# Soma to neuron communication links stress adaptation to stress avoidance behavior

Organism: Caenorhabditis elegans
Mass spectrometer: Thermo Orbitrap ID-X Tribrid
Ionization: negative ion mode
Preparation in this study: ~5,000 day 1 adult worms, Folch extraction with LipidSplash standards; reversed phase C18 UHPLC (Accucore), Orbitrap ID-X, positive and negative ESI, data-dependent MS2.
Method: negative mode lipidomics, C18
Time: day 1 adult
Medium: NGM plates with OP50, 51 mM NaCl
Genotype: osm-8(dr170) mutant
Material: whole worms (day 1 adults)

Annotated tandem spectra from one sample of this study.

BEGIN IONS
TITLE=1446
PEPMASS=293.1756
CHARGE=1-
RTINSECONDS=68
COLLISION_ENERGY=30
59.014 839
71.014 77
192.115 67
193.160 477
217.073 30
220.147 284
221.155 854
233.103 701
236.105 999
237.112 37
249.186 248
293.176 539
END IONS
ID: C17H25O4-; most likely C17H26O4 as [M-H]-. No structure assigned.
Candidates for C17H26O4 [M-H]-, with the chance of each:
- CC(C)(C)C1=CC(O)(CCC(=O)O)C=C(C(C)(C)C)C1=O, p=24%
- (3,5-ditert-butyl-4-hydroxyphenyl) 3-hydroxypropanoate, CC(C)(C)c1cc(OC(=O)CCO)cc(C(C)(C)C)c1O, p=4%
- CCOC(=O)C1=CC(O)(C(C)(C)C)C(=O)C(C(C)(C)C)=C1, p=3%
- not listed, p=69%
Peak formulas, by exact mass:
- 59.014 C2H3O2-
- 71.014 C3H3O2-
- 193.160 C13H21O-
- 220.147 C14H20O2-•
- 221.155 C14H21O2- (loss of C3H4O2)
- 236.105 C13H16O4-•
- 249.186 C16H25O2- (loss of CO2)
- 293.176 C17H25O4- (precursor)

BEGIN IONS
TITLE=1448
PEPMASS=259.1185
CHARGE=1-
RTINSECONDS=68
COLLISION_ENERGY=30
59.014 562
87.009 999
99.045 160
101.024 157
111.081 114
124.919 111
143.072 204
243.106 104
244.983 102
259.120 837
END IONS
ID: Ion formula C12H19O6-; adduct and structure open.
Peak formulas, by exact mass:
- 59.014 C2H3O2-
- 87.009 C3H3O3-
- 99.045 C5H7O2-
- 101.024 C4H5O3-
- 111.081 C7H11O-
- 259.120 C12H19O6- (precursor)

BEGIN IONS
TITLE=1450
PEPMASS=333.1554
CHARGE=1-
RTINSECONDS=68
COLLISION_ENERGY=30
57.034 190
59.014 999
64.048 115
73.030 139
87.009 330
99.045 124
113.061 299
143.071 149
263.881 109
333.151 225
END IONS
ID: Ion formula C15H25O8-; adduct and structure open.
Peak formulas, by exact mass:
- 57.034 C3H5O-
- 59.014 C2H3O2-
- 73.030 C3H5O2-
- 87.009 C3H3O3-
- 99.045 C5H7O2-
- 113.061 C6H9O2-
- 143.071 C7H11O3-

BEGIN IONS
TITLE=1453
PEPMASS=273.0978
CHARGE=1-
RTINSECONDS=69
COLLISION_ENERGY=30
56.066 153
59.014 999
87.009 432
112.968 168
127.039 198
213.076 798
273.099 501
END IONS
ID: Ion formula C12H17O7-; adduct and structure open.
Peak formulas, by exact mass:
- 59.014 C2H3O2-
- 87.009 C3H3O3-
- 213.076 C10H13O5- (loss of C2H4O2)
- 273.099 C12H17O7- (precursor)

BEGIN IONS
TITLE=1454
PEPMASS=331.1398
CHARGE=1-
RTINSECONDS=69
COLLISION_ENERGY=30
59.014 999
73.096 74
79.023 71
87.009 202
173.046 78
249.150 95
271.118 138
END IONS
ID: Ion formula C15H23O8-; adduct and structure open.
Peak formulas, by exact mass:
- 59.014 C2H3O2-
- 87.009 C3H3O3-
- 173.046 C7H9O5-
- 271.118 C13H19O6- (loss of C2H4O2)

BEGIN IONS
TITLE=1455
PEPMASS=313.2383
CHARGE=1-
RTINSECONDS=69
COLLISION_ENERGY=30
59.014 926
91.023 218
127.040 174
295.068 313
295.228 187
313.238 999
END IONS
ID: Ion formula C18H33O4-; adduct and structure open.
Peak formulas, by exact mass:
- 59.014 C2H3O2-
- 127.040 C6H7O3-
- 295.228 C18H31O3- (loss of H2O)
- 313.238 C18H33O4- (precursor)

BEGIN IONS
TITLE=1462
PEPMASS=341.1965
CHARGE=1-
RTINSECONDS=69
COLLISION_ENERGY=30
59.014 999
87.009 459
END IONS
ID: Ion formula C18H29O6-; adduct and structure open.
Peak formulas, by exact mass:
- 59.014 C2H3O2-
- 87.009 C3H3O3-

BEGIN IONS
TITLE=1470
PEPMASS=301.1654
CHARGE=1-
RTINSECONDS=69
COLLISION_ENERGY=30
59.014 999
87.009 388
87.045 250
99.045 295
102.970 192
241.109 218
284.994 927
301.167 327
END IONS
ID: Ion formula C15H25O6-; adduct and structure open.
Peak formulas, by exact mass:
- 59.014 C2H3O2-
- 87.009 C3H3O3-
- 87.045 C4H7O2-
- 99.045 C5H7O2-
- 241.109 C12H17O5- (loss of C3H8O)
- 301.167 C15H25O6- (precursor)

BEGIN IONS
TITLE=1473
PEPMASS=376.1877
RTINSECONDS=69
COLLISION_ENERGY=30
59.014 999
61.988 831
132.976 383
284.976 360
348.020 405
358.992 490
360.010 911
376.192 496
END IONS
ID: No confident match or formula.

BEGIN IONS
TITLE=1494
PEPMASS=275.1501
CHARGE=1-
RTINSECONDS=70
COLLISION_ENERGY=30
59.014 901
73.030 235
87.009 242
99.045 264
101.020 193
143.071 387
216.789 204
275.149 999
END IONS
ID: Ion formula C13H23O6-; adduct and structure open.
Peak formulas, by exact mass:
- 59.014 C2H3O2-
- 73.030 C3H5O2-
- 87.009 C3H3O3-
- 99.045 C5H7O2-
- 143.071 C7H11O3-
- 275.149 C13H23O6- (precursor)

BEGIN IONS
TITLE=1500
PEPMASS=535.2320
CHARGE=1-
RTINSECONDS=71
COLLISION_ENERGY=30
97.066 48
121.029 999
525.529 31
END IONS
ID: Unassigned.

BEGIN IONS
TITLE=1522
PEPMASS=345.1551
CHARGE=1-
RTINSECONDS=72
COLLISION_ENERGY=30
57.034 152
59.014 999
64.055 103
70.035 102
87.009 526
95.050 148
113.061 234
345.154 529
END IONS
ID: Ion formula C16H25O8-; adduct and structure open.
Peak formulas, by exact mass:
- 57.034 C3H5O-
- 59.014 C2H3O2-
- 87.009 C3H3O3-
- 95.050 C6H7O-
- 113.061 C6H9O2-
- 345.154 C16H25O8- (precursor)

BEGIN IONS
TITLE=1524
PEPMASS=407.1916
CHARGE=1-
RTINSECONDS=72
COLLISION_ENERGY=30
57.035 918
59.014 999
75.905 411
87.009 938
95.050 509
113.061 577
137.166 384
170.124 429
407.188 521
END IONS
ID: Not annotated.

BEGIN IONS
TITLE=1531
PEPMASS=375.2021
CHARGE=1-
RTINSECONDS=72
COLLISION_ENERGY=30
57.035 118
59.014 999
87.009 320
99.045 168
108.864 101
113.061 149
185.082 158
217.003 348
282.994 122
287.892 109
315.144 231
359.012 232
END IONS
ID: Ion formula C18H31O8-; adduct and structure open. This ion alone may not settle the call.
Peak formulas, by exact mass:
- 57.035 C3H5O-
- 59.014 C2H3O2-
- 87.009 C3H3O3-
- 99.045 C5H7O2-
- 113.061 C6H9O2-
- 185.082 C9H13O4-
- 315.144 C15H23O7- (loss of C3H8O)

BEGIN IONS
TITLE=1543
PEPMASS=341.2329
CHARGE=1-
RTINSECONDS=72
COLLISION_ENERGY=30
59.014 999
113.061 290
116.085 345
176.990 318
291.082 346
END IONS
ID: Ion formula C19H33O5-; adduct and structure open.
Peak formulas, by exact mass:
- 59.014 C2H3O2-
- 113.061 C6H9O2-

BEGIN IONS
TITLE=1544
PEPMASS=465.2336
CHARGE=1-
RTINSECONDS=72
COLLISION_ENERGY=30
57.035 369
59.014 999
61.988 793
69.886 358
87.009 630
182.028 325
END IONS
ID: Ion formula C21H37O11-; adduct and structure open. This ion alone may not settle the call.
Peak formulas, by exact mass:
- 57.035 C3H5O-
- 59.014 C2H3O2-
- 87.009 C3H3O3-

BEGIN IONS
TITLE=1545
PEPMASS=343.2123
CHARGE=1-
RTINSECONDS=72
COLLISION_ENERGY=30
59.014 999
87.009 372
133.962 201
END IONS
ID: Ion formula C18H31O6-; adduct and structure open.
Peak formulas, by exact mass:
- 59.014 C2H3O2-
- 87.009 C3H3O3-

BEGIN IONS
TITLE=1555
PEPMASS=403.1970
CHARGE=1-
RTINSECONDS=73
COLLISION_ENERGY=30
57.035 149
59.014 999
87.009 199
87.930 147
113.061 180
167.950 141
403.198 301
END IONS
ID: Ion formula C19H31O9-; adduct and structure open.
Peak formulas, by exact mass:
- 57.035 C3H5O-
- 59.014 C2H3O2-
- 87.009 C3H3O3-
- 113.061 C6H9O2-
- 403.198 C19H31O9- (precursor)

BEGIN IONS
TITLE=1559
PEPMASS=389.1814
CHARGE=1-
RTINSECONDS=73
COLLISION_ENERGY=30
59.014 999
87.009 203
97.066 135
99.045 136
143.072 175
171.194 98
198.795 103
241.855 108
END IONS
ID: Ion formula C18H29O9-; adduct and structure open.
Peak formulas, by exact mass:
- 59.014 C2H3O2-
- 87.009 C3H3O3-
- 97.066 C6H9O-
- 99.045 C5H7O2-
- 143.072 C7H11O3-

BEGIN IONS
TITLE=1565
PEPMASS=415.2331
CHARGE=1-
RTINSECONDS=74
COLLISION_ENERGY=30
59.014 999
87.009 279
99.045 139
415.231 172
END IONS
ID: Ion formula C21H35O8-; adduct and structure open.
Peak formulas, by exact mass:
- 59.014 C2H3O2-
- 87.009 C3H3O3-
- 99.045 C5H7O2-
- 415.231 C21H35O8- (precursor)
